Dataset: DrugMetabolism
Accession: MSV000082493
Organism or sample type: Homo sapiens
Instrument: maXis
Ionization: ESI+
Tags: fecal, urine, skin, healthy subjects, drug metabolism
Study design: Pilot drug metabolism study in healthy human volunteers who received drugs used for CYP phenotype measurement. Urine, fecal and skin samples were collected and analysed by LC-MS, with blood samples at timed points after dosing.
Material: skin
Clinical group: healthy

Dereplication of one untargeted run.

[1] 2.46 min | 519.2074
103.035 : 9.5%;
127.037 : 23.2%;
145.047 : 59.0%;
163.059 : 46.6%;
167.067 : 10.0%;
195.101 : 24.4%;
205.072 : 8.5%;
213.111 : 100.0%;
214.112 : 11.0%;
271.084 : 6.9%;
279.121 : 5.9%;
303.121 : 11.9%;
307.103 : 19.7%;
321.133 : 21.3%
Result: Likely formula C23H34O13 ([M+H]+, ion C23H35O13+). Likely class: Saccharolipids.
Peak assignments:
127.037: C6H7O3+
145.047: C6H9O4+
163.059: C6H11O5+
195.101: C11H15O3+
205.072: C8H13O6+
213.111: C11H17O4+
279.121: C15H19O5+
307.103: C12H19O9+
321.133: C17H21O6+ loss of C6H14O7
Candidates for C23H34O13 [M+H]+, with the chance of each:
COc1cc(CCCO)cc(OC)c1OC1OC(COC(=O)CC(C)(O)CC(=O)O)C(O)C(O)C1O (in silico), p=0.16
none of these, p=0.84

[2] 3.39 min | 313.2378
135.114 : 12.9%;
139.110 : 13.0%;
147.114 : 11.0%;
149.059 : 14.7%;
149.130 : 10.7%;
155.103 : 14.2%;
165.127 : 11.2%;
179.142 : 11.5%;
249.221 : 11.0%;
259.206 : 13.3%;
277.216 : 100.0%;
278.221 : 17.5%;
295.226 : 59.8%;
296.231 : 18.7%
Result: The ion is C18H33O4+.
Peak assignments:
139.110: C9H15O+ loss of C9H18O3
149.059: C9H9O2+ loss of C9H24O2
149.130: C11H17+ loss of C7H16O4
165.127: C11H17O+ loss of C7H16O3
179.142: C12H19O+ loss of C6H14O3
249.221: C17H29O+ loss of CH2O2 + H2O
259.206: C18H27O+ loss of 3 H2O
277.216: C18H29O2+ loss of 2 H2O
295.226: C18H31O3+ loss of H2O

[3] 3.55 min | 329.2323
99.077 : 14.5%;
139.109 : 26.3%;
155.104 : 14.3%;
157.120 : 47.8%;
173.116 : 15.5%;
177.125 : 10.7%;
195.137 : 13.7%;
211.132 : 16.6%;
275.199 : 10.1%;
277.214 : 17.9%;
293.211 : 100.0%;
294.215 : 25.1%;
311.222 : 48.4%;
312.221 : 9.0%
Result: Likely formula C18H32O5 ([M+H]+, ion C18H33O5+).
Peak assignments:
155.104: C9H15O2+ loss of C9H18O3
157.120: C9H17O2+ loss of C9H16O3
173.116: C9H17O3+ loss of C9H16O2
177.125: C12H17O+ loss of C6H16O4
195.137: C12H19O2+ loss of C6H14O3
211.132: C12H19O3+ loss of C6H14O2
275.199: C18H27O2+ loss of 3 H2O
293.211: C18H29O3+ loss of 2 H2O
311.222: C18H31O4+ loss of H2O

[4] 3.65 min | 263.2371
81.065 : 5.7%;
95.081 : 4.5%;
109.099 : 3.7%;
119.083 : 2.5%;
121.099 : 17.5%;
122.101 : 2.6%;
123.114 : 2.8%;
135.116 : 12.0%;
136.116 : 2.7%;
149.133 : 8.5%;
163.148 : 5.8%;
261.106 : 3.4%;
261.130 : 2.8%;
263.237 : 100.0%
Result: The ion is C18H31O+.
Peak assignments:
109.099: C8H13+ loss of C10H18O
121.099: C9H13+ loss of C9H18O
135.116: C10H15+ loss of C8H16O
149.133: C11H17+ loss of C7H14O
163.148: C12H19+ loss of C6H12O
263.237: precursor

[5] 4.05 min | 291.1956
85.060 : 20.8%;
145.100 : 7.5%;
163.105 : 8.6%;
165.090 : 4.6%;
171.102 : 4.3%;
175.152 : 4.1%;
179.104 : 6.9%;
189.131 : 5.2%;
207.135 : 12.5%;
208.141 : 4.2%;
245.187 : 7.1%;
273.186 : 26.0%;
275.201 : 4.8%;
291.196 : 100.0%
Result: The ion is C18H27O3+.
Peak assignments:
145.100: C11H13+ loss of C7H14O3
165.090: C10H13O2+ loss of C8H14O
171.102: C9H15O3+ loss of C9H12
179.104: C11H15O2+ loss of C7H12O
207.135: C13H19O2+ loss of C5H8O
245.187: C17H25O+ loss of CH2O2
273.186: C18H25O2+ loss of H2O
291.196: precursor

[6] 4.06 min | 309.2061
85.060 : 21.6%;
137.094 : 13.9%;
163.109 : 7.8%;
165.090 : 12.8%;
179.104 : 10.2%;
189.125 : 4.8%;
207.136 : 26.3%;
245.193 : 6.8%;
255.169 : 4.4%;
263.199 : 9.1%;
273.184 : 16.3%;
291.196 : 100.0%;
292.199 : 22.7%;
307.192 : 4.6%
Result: Likely formula C18H28O4 ([M+H]+, ion C18H29O4+).
Peak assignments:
165.090: C10H13O2+ loss of C8H16O2
179.104: C11H15O2+ loss of C7H14O2
189.125: C13H17O+ loss of C5H12O3
207.136: C13H19O2+ loss of C5H10O2
263.199: C17H27O2+ loss of CH2O2
273.184: C18H25O2+ loss of 2 H2O
291.196: C18H27O3+ loss of H2O

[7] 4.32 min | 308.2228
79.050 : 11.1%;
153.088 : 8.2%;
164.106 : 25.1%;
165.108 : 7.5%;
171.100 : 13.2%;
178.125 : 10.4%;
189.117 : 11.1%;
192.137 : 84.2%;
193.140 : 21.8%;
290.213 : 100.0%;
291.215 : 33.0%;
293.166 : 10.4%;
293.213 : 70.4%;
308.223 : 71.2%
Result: The ion is C18H30NO3+.
Peak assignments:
164.106: C10H14NO+ loss of C8H16O2
171.100: C9H15O3+ loss of C9H15N
192.137: C12H18NO+ loss of C6H12O2
290.213: C18H28NO2+ loss of H2O
308.223: precursor
Candidates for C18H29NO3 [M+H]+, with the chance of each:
O=C(O)CC1(CN2CC3(CCCCC3)CC2=O)CCCCC1, p=0.10
none of these, p=0.90
